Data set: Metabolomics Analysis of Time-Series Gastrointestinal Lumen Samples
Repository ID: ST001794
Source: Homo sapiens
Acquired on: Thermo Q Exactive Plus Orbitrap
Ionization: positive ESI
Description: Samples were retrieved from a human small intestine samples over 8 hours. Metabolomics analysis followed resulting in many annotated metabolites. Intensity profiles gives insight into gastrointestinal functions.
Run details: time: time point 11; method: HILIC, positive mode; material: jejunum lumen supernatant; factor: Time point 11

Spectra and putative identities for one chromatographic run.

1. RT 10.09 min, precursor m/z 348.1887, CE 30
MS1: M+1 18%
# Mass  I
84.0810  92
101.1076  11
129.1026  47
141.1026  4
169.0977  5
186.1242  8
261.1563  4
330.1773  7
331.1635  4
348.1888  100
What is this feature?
Fragments: 129.1026 C6H13N2O+, 84.0810 C5H10N+. Ion C13H26N5O6+, likely [M+H]+ of C13H25N5O6; structure open.
Possible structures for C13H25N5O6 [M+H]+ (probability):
NCCCCC(N)C(=O)NCC(=O)NCC(=O)NC(CO)C(=O)O (in silico), p=0.18
other, p=0.82

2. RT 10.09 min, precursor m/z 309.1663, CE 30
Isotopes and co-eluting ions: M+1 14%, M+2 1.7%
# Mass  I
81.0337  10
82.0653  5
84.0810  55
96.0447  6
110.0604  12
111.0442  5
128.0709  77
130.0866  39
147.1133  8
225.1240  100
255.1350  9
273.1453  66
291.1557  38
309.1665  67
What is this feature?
Assigned ions: 273.1453 C12H21N2O5+, 225.1240 C11H17N2O3+, 128.0709 C6H10NO2+. Neutral formula C12H24N2O7 ([M+H]+); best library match fructosyl-lysine, SMILES NC(CCCCNCC(=O)C(O)C(O)C(O)CO)C(=O)O.

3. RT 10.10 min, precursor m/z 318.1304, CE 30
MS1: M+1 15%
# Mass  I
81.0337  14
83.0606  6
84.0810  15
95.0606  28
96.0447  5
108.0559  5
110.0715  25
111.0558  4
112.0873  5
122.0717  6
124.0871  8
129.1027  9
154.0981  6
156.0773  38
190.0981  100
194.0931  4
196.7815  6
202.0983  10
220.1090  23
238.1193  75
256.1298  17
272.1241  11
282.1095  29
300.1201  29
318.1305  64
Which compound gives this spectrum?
Assigned ions: 238.1193 C11H16N3O3+, 190.0981 C10H12N3O+, 156.0773 C6H10N3O2+. Ion C12H20N3O7+, likely [M+H]+ of C12H19N3O7; structure open.
Possible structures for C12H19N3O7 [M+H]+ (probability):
<small>D</small>-Fructose-<small>L</small>-histidine, O=C(O)C(Cc1cnc[nH]1)NCC(=O)C(O)C(O)C(O)CO, p=0.20
N-(1-Deoxy-1-fructosyl)histidine, O=C(O)C(Cc1c[nH]cn1)NCC1(O)OC(CO)C(O)C1O, p=0.12
O=C(O)C(Cc1cnc[nH]1)NCC1(O)OCC(O)C(O)C1O, p=0.05
other, p=0.63

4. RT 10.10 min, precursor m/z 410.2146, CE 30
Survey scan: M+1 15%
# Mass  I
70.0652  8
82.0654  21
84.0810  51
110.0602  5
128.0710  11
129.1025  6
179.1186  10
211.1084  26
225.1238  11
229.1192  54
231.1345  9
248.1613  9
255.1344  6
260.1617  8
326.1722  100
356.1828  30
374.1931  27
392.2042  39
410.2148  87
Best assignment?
Assigned ions: 326.1722 C15H24N3O5+, 229.1192 C10H17N2O4+. Ion C16H32N3O9+, likely [M+H]+ of C16H31N3O9; structure open. Class: Carboxylic acids and derivatives.

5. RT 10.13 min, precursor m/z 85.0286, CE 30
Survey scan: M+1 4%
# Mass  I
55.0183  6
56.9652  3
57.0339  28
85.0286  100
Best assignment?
Peaks explained: 57.0339 C3H5O+, 55.0183 C3H3O+. The ion is C4H5O2+.

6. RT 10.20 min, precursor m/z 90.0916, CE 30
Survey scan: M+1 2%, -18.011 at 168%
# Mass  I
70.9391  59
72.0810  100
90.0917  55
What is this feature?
Ion C4H12NO+, likely [M+H]+ of C4H11NO; structure open.
Possible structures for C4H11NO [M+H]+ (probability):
Dimethylethanolamine, CN(C)CCO, p=0.10
2-(ethylamino)ethanol, CCNCCO, p=0.04
other, p=0.86

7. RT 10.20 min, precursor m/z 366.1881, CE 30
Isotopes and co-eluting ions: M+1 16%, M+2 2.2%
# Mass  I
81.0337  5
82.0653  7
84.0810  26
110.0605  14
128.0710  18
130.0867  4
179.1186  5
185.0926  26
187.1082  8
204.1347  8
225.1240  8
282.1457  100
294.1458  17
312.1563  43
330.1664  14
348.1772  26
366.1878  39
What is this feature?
Assigned ions: 348.1772 C14H26N3O7+, 312.1563 C14H22N3O5+, 282.1457 C13H20N3O4+, 185.0926 C8H13N2O3+. Ion C14H28N3O8+, likely [M+H]+ of C14H27N3O8; structure open.
Possible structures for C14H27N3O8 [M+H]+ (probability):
NC(CCCCNCC(=O)C(O)C(O)C(O)CO)C(=O)NCC(=O)O (in silico), p=0.10
NCC(=O)NC(CCCCNCC(=O)C(O)C(O)C(O)CO)C(=O)O (in silico), p=0.04
other, p=0.86

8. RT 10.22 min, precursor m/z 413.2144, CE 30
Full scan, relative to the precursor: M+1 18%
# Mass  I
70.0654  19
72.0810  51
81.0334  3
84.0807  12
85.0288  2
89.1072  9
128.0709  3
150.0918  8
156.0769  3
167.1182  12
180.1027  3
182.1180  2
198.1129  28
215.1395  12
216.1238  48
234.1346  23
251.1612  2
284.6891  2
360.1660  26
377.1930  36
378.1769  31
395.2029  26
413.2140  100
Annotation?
Fragments: 377.1930 C16H29N2O8+, 216.1238 C10H18NO4+, 72.0810 C4H10N+. Ion C16H33N2O10+, likely [M+H]+ of C16H32N2O10; structure open.

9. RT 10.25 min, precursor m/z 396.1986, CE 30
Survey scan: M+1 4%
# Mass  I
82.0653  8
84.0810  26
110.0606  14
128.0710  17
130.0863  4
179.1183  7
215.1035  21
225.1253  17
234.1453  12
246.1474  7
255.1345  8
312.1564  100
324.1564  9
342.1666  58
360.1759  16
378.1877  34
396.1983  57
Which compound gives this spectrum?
Main product ions: 342.1666 C15H24N3O6+, 312.1564 C14H22N3O5+. Ion C15H30N3O9+, likely [M+H]+ of C15H29N3O9; structure open.

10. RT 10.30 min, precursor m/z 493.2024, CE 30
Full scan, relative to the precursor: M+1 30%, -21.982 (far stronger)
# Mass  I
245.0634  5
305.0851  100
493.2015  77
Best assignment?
Assigned ions: 305.0851 C10H18NaO9+, 245.0634 C8H14NaO7+. Ion C18H34N2NaO12+, likely [M+Na]+ of C18H34N2O12; structure open.

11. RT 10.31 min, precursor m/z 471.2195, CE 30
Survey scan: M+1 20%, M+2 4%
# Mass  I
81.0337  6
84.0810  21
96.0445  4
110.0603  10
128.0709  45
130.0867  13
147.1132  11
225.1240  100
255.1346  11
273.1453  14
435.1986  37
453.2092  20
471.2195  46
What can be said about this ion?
Main product ions: 453.2092 C18H33N2O11+, 435.1986 C18H31N2O10+, 273.1453 C12H21N2O5+, 225.1240 C11H17N2O3+, 128.0709 C6H10NO2+, 84.0810 C5H10N+. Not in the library, but it fragments like fructosyl-lysine (NC(CCCCNCC(=O)C(O)C(O)C(O)CO)C(=O)O) offset by +162.0528 = +C6H10O5. Likely C18H34N2O12, observed as [M+H]+. The link is tentative.

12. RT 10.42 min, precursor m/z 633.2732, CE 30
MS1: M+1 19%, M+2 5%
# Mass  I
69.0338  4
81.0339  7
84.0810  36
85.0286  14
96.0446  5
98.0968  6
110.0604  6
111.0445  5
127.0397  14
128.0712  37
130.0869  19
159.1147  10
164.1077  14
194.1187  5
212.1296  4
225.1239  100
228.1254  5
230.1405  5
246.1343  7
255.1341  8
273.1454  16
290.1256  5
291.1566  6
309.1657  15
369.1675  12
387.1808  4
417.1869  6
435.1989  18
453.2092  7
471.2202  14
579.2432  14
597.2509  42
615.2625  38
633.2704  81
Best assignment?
Ion C24H45N2O17+, likely [M+H]+ of C24H44N2O17; structure open.

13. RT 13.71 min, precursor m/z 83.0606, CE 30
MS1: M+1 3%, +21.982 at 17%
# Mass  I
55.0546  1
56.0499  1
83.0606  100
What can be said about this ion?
Ion C4H7N2+, likely [M+H]+ of C4H6N2; structure open.
Possible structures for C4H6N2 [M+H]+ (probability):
Fomepizole, Cc1cn[nH]c1, p=0.35
4-methylimidazole, Cc1cnc[nH]1, p=0.05
N-methylpyrazole, Cn1cccn1, p=0.04
5-methyl-1H-pyrazole, Cc1ccn[nH]1, p=0.03
1-Methylimidazole, Cn1ccnc1, p=0.03
other, p=0.50
